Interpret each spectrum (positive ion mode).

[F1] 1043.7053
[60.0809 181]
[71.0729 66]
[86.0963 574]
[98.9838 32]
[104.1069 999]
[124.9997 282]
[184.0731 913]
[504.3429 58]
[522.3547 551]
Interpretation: Ion formula C52H105N2O14P2+; adduct and structure open. Likely class: Glycerophospholipids. Eluted at 472 s.
Assigned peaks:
60.0809 C3H10N+
86.0963 C5H12N+
104.1069 C5H14NO+
124.9997 C2H6O4P+
184.0731 C5H15NO4P+
504.3429 C26H51NO6P+

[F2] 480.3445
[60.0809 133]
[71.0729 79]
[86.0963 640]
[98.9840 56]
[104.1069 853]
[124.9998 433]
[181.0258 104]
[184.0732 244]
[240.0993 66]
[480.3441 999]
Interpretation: Ion formula C24H51NO6P+; adduct and structure open. Likely class: Glycerophospholipids. Eluted at 473 s.
Assigned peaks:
60.0809 C3H10N+
86.0963 C5H12N+
98.9840 H4O4P+
104.1069 C5H14NO+
124.9998 C2H6O4P+
181.0258 C5H10O5P+
184.0732 C5H15NO4P+
240.0993 C8H19NO5P+
480.3441 precursor

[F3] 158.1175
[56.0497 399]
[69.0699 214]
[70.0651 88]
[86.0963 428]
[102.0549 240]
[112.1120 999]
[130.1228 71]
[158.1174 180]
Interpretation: Likely formula C8H15NO2 ([M+H]+, ion C8H16NO2+). Likely class: Carboxylic acids and derivatives. Eluted at 474 s.
Possible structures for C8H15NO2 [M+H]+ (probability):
2-(ethenylamino)-4-methylpentanoic acid, C=CNC(CC(C)C)C(=O)O 0.13
2-methyl-4-(2-methylpropyl)-1,3-oxazolidin-5-one, CC(C)CC1NC(C)OC1=O 0.04
other 0.83
Assigned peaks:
56.0497 C3H6N+
69.0699 C5H9+ loss of C3H7NO2
70.0651 C4H8N+ loss of C4H8O2
86.0963 C5H12N+ loss of C3H4O2
102.0549 C4H8NO2+ loss of C4H8
112.1120 C7H14N+ loss of CH2O2
130.1228 C7H16NO+ loss of CO
158.1174 precursor

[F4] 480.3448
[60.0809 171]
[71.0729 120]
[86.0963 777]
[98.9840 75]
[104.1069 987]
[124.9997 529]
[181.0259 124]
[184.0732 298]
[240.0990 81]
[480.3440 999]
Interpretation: Ion formula C24H51NO6P+; adduct and structure open. Eluted at 470 s.
Assigned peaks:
60.0809 C3H10N+
86.0963 C5H12N+
98.9840 H4O4P+
104.1069 C5H14NO+
124.9997 C2H6O4P+
181.0259 C5H10O5P+
184.0732 C5H15NO4P+
240.0990 C8H19NO5P+
480.3440 precursor

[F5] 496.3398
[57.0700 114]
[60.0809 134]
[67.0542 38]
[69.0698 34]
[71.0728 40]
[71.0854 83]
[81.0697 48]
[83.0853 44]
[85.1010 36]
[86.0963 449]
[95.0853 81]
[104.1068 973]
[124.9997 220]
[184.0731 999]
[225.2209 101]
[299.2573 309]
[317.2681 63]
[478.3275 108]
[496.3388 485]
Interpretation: Level 3: LPC 16:0 | C24H50NO7P | [M+H]+. Eluted at 475 s.
Assigned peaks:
57.0700 C4H9+
60.0809 C3H10N+
71.0854 C5H11+
81.0697 C6H9+
83.0853 C6H11+
86.0963 C5H12N+
95.0853 C7H11+
104.1068 C5H14NO+
124.9997 C2H6O4P+
184.0731 C5H15NO4P+
225.2209 C15H29O+
299.2573 C18H35O3+
317.2681 C18H37O4+
478.3275 C24H49NO6P+ loss of H2O
496.3388 precursor

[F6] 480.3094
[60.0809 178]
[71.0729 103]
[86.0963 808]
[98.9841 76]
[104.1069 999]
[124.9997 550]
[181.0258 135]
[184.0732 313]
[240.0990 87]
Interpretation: lysophosphatidylcholine; LPC 15:1; C23H46NO7P; [M+H]+. Eluted at 468 s.
Assigned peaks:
60.0809 C3H10N+
86.0963 C5H12N+
98.9841 H4O4P+
104.1069 C5H14NO+
124.9997 C2H6O4P+
181.0258 C5H10O5P+
184.0732 C5H15NO4P+
240.0990 C8H19NO5P+

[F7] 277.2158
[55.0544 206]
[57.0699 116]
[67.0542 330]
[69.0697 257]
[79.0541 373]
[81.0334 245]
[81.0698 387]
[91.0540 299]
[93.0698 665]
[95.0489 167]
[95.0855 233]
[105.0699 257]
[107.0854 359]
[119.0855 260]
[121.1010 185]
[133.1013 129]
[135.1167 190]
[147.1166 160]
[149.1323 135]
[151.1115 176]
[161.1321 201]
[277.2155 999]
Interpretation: Ion formula C18H29O2+; adduct and structure open. Eluted at 467 s.
Assigned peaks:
55.0544 C4H7+
57.0699 C4H9+
67.0542 C5H7+
69.0697 C5H9+
79.0541 C6H7+
81.0334 C5H5O+
81.0698 C6H9+
91.0540 C7H7+
93.0698 C7H9+
95.0489 C6H7O+
95.0855 C7H11+
105.0699 C8H9+
107.0854 C8H11+
119.0855 C9H11+
121.1010 C9H13+
133.1013 C10H13+
135.1167 C10H15+
147.1166 C11H15+
149.1323 C11H17+
151.1115 C10H15O+
161.1321 C12H17+
277.2155 precursor

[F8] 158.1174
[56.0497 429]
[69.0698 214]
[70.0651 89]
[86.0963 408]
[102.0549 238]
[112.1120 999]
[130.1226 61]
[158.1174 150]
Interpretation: Likely formula C8H15NO2 ([M+H]+, ion C8H16NO2+). Eluted at 470 s.
Possible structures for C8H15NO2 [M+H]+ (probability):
2-(ethenylamino)-4-methylpentanoic acid, C=CNC(CC(C)C)C(=O)O 0.13
2-methyl-4-(2-methylpropyl)-1,3-oxazolidin-5-one, CC(C)CC1NC(C)OC1=O 0.04
other 0.83
Assigned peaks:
56.0497 C3H6N+
69.0698 C5H9+ loss of C3H7NO2
70.0651 C4H8N+ loss of C4H8O2
86.0963 C5H12N+ loss of C3H4O2
102.0549 C4H8NO2+ loss of C4H8
112.1120 C7H14N+ loss of CH2O2
130.1226 C7H16NO+ loss of CO
158.1174 precursor

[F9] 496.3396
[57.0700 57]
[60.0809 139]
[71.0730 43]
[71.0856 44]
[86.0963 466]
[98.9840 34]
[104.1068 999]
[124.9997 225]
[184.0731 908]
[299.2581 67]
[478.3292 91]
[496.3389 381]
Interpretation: LPC 16:0, C24H50NO7P, [M+H]+; lysophosphatidylcholine by its class-specific fragments. Eluted at 468 s.
Assigned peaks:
57.0700 C4H9+
60.0809 C3H10N+
71.0856 C5H11+
86.0963 C5H12N+
104.1068 C5H14NO+
124.9997 C2H6O4P+
184.0731 C5H15NO4P+
299.2581 C18H35O3+
478.3292 C24H49NO6P+ loss of H2O
496.3389 precursor

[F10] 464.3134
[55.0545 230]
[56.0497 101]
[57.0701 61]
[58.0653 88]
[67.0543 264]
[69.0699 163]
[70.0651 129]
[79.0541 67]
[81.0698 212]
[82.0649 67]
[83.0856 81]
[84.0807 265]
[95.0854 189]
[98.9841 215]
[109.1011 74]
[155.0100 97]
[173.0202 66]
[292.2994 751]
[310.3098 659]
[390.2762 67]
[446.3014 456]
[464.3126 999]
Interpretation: Likely formula C23H46NO6P ([M+H]+, ion C23H47NO6P+). Eluted at 476 s.
Possible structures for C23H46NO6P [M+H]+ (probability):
CCCCCC=CCC=CCCCCCCCCNCCOP(=O)(O)OCC(O)CO (in silico) 0.13
other 0.87
Assigned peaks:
55.0545 C4H7+
56.0497 C3H6N+
57.0701 C4H9+
58.0653 C3H8N+
67.0543 C5H7+
69.0699 C5H9+
70.0651 C4H8N+
79.0541 C6H7+
81.0698 C6H9+
82.0649 C5H8N+
83.0856 C6H11+
84.0807 C5H10N+
95.0854 C7H11+
98.9841 H4O4P+
109.1011 C8H13+
155.0100 C3H8O5P+
173.0202 C3H10O6P+
292.2994 C20H38N+
310.3098 C20H40NO+
390.2762 C20H41NO4P+ loss of C3H6O2
446.3014 C23H45NO5P+ loss of H2O
464.3126 precursor

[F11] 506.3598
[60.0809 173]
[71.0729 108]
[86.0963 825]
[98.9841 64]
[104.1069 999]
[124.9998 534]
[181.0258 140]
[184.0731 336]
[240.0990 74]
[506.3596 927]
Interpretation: Likely formula C26H52NO6P ([M+H]+, ion C26H53NO6P+). Likely class: Glycerophospholipids. Eluted at 475 s.
Assigned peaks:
60.0809 C3H10N+
86.0963 C5H12N+
98.9841 H4O4P+
104.1069 C5H14NO+
124.9998 C2H6O4P+
181.0258 C5H10O5P+
184.0731 C5H15NO4P+
240.0990 C8H19NO5P+
506.3596 precursor

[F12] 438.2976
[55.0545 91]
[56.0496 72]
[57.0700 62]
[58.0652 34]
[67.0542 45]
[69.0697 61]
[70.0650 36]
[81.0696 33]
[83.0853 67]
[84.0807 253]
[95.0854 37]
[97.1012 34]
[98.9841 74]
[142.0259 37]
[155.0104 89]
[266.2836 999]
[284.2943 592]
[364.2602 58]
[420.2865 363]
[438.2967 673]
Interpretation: LPE O-16:1, C21H44NO6P, [M+H]+ (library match). The chain is known only by its carbons and double bonds. Belongs to ether lysophosphatidylethanolamine. Eluted at 470 s.
Assigned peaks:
81.0696 C6H9+
83.0853 C6H11+
84.0807 C5H10N+
95.0854 C7H11+
97.1012 C7H13+
98.9841 H4O4P+
142.0259 C2H9NO4P+
155.0104 C3H8O5P+
266.2836 C18H36N+
284.2943 C18H38NO+
364.2602 C18H39NO4P+ loss of C3H6O2
420.2865 C21H43NO5P+ loss of H2O
438.2967 precursor

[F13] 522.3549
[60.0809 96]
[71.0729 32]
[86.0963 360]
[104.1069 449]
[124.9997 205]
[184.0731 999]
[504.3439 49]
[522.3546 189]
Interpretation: [M+H]+ of LPC 18:1, C26H52NO7P (rule-based lipid annotation). Eluted at 465 s.
Assigned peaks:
60.0809 C3H10N+
86.0963 C5H12N+
104.1069 C5H14NO+
124.9997 C2H6O4P+
184.0731 C5H15NO4P+
504.3439 C26H51NO6P+ loss of H2O
522.3546 precursor

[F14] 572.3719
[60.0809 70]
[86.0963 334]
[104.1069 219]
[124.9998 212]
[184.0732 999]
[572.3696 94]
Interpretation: Fragments are those of a lysophosphatidylcholine. Mass fits LPC 22:4, C30H54NO7P, as [M+H]+. Eluted at 468 s.
Assigned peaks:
60.0809 C3H10N+
86.0963 C5H12N+
104.1069 C5H14NO+
124.9998 C2H6O4P+
184.0732 C5H15NO4P+
572.3696 precursor

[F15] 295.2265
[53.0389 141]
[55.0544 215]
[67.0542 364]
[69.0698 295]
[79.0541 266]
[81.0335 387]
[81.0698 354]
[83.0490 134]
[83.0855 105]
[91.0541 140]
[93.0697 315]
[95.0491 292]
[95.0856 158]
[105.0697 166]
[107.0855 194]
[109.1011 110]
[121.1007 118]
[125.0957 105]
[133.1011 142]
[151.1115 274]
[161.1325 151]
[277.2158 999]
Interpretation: Ion formula C18H31O3+; adduct and structure open. Eluted at 467 s.
Assigned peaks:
53.0389 C4H5+
55.0544 C4H7+
67.0542 C5H7+
69.0698 C5H9+
79.0541 C6H7+
81.0335 C5H5O+
81.0698 C6H9+
83.0490 C5H7O+
83.0855 C6H11+
91.0541 C7H7+
93.0697 C7H9+
95.0491 C6H7O+
95.0856 C7H11+
105.0697 C8H9+
107.0855 C8H11+
109.1011 C8H13+
121.1007 C9H13+
125.0957 C8H13O+
133.1011 C10H13+
151.1115 C10H15O+
161.1325 C12H17+
277.2158 C18H29O2+ loss of H2O

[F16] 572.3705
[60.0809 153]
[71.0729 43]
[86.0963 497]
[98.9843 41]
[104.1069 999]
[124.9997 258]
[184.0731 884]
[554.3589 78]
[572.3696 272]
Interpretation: [M+H]+ of LPC 22:4, C30H54NO7P (rule-based lipid annotation). Eluted at 475 s.
Assigned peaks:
60.0809 C3H10N+
86.0963 C5H12N+
98.9843 H4O4P+
104.1069 C5H14NO+
124.9997 C2H6O4P+
184.0731 C5H15NO4P+
554.3589 C30H53NO6P+ loss of H2O
572.3696 precursor

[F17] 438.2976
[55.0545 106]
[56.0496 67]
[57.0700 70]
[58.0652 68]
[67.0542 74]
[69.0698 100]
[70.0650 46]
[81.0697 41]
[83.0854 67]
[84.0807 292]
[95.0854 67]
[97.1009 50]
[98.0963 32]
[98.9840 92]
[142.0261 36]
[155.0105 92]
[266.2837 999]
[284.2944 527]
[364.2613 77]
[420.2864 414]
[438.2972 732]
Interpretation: Tentative: LPE O-16:1 (C21H44NO6P, [M+H]+). The chain is known only by its carbons and double bonds. Eluted at 474 s.
Assigned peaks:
81.0697 C6H9+
83.0854 C6H11+
84.0807 C5H10N+
95.0854 C7H11+
97.1009 C7H13+
98.0963 C6H12N+
98.9840 H4O4P+
142.0261 C2H9NO4P+
155.0105 C3H8O5P+
266.2837 C18H36N+
284.2944 C18H38NO+
364.2613 C18H39NO4P+ loss of C3H6O2
420.2864 C21H43NO5P+ loss of H2O
438.2972 precursor

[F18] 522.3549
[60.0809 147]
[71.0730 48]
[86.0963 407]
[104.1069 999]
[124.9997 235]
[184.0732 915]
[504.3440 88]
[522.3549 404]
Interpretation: [M+H]+ of LPC 18:1, C26H52NO7P (rule-based lipid annotation). Eluted at 476 s.
Assigned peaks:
60.0809 C3H10N+
86.0963 C5H12N+
104.1069 C5H14NO+
124.9997 C2H6O4P+
184.0732 C5H15NO4P+
504.3440 C26H51NO6P+ loss of H2O
522.3549 precursor

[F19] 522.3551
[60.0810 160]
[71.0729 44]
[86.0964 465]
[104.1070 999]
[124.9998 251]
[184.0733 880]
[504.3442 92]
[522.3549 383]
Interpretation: Level 3: LPC 18:1 | C26H52NO7P | [M+H]+. Eluted at 472 s.
Assigned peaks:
60.0810 C3H10N+
86.0964 C5H12N+
104.1070 C5H14NO+
124.9998 C2H6O4P+
184.0733 C5H15NO4P+
504.3442 C26H51NO6P+ loss of H2O
522.3549 precursor

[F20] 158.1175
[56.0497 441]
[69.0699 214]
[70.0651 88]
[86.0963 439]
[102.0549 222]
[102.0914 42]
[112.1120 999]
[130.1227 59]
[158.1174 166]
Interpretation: Likely formula C8H15NO2 ([M+H]+, ion C8H16NO2+). Likely class: Carboxylic acids and derivatives. Eluted at 466 s.
Possible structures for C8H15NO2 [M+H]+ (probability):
2-(ethenylamino)-4-methylpentanoic acid, C=CNC(CC(C)C)C(=O)O 0.13
2-methyl-4-(2-methylpropyl)-1,3-oxazolidin-5-one, CC(C)CC1NC(C)OC1=O 0.04
other 0.83
Assigned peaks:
56.0497 C3H6N+
69.0699 C5H9+ loss of C3H7NO2
70.0651 C4H8N+ loss of C4H8O2
86.0963 C5H12N+ loss of C3H4O2
102.0549 C4H8NO2+ loss of C4H8
102.0914 C5H12NO+ loss of C3H4O
112.1120 C7H14N+ loss of CH2O2
130.1227 C7H16NO+ loss of CO
158.1174 precursor

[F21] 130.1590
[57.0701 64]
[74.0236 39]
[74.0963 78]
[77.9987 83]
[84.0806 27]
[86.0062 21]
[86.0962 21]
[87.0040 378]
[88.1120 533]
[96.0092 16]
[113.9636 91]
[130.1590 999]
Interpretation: Ion formula C8H20N+; adduct and structure open. Likely class: Organonitrogen compounds. Eluted at 470 s.
Assigned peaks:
57.0701 C4H9+ loss of C4H11N
74.0963 C4H12N+ loss of C4H8
86.0962 C5H12N+ loss of C3H8
88.1120 C5H14N+ loss of C3H6
130.1590 precursor

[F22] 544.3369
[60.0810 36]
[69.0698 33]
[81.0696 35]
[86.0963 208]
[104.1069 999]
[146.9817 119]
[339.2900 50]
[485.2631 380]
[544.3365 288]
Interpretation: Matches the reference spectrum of LPC 18:1: C26H52NO7P, ion [M+Na]+. The chain is known only by its carbons and double bonds. Eluted at 467 s.
Assigned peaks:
81.0696 C6H9+
86.0963 C5H12N+
104.1069 C5H14NO+
146.9817 C2H5NaO4P+
339.2900 C21H39O3+
485.2631 C23H43NaO7P+ loss of C3H9N
544.3365 precursor

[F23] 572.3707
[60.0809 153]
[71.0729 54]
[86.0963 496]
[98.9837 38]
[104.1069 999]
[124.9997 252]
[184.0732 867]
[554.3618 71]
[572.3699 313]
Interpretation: Level 3: LPC 22:4 | C30H54NO7P | [M+H]+. The chain is known only by its carbons and double bonds. Eluted at 472 s.
Assigned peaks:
60.0809 C3H10N+
86.0963 C5H12N+
104.1069 C5H14NO+
124.9997 C2H6O4P+
184.0732 C5H15NO4P+
554.3618 C30H53NO6P+ loss of H2O
572.3699 precursor

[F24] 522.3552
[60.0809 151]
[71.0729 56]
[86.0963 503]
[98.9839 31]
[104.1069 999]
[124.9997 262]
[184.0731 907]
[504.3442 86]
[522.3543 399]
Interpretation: lysophosphatidylcholine; LPC 18:1; C26H52NO7P; [M+H]+. Eluted at 469 s.
Assigned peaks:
60.0809 C3H10N+
86.0963 C5H12N+
104.1069 C5H14NO+
124.9997 C2H6O4P+
184.0731 C5H15NO4P+
504.3442 C26H51NO6P+ loss of H2O
522.3543 precursor

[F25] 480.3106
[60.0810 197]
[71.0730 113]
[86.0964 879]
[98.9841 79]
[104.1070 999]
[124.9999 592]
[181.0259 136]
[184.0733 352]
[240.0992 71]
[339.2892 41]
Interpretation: lysophosphatidylcholine; LPC 15:1; C23H46NO7P; [M+H]+. Eluted at 472 s.
Assigned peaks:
60.0810 C3H10N+
86.0964 C5H12N+
98.9841 H4O4P+
104.1070 C5H14NO+
124.9999 C2H6O4P+
181.0259 C5H10O5P+
184.0733 C5H15NO4P+
240.0992 C8H19NO5P+
339.2892 C21H39O3+

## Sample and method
Sample origin: Mus musculus
MS platform: Q Exactive
Data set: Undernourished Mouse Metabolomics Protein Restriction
